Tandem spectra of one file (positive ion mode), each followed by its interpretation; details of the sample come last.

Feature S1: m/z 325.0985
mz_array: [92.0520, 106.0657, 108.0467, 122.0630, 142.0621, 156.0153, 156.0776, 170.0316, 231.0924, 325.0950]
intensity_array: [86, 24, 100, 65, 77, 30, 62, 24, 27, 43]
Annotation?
Likely formula C13H16N4O4S ([M+H]+, ion C13H17N4O4S+). Class: Benzene and substituted derivatives. Estimated probability 0.94. tR 153 s.
Fragment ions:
  m/z 325.0950 C13H17N4O4S+ (precursor)
  m/z 156.0776 C6H10N3O2+ (loss of C7H7NO2S)
  m/z 142.0621 C5H8N3O2+ (loss of C8H9NO2S)
  m/z 122.0630 C4H12NOS+
  m/z 106.0657 C7H8N+
  m/z 92.0520 C3H10NS+

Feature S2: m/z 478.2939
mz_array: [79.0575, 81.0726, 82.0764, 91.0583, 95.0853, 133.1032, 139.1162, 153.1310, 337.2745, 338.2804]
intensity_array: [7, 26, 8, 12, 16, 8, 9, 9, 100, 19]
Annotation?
Lipid: LPE 18:2 (C23H44NO7P, [M+H]+). tR 173 s.
Fragment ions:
  m/z 337.2745 C21H37O3+ (loss of C2H8NO4P)
  m/z 95.0853 C7H11+

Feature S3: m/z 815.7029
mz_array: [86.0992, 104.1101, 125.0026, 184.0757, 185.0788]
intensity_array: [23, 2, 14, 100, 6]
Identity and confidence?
[M+H]+ of SM 42:1;O2, C47H95N2O6P. Estimated probability 0.94. tR 250 s.

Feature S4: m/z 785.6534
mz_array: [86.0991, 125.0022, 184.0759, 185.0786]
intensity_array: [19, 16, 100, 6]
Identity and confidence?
[M+H]+ of SM 40:2;O2, C45H89N2O6P. Estimated probability 1.00. tR 253 s.

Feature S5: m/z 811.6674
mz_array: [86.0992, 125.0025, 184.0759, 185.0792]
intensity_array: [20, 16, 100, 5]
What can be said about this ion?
Likely formula C47H91N2O6P ([M+H]+, ion C47H92N2O6P+). Class: Sphingolipids. Estimated probability 0.95. tR 273 s.

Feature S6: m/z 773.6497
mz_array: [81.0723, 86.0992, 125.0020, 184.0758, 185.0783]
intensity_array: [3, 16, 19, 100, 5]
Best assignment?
Likely formula C44H89N2O6P ([M+H]+, ion C44H90N2O6P+). Class: Sphingolipids. Estimated probability 0.95. tR 278 s.

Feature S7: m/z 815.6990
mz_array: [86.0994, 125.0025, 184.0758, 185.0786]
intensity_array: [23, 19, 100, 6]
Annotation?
[M+H]+ of SM 42:1;O2, C47H95N2O6P. Estimated probability 0.94. tR 280 s.

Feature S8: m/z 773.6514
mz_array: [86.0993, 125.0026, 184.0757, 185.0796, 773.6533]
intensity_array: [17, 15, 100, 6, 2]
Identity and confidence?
Likely formula C44H89N2O6P ([M+H]+, ion C44H90N2O6P+). Class: Sphingolipids. Estimated probability 0.96. tR 306 s.

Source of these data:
Acquired on: maXis
Run type: blank
Title: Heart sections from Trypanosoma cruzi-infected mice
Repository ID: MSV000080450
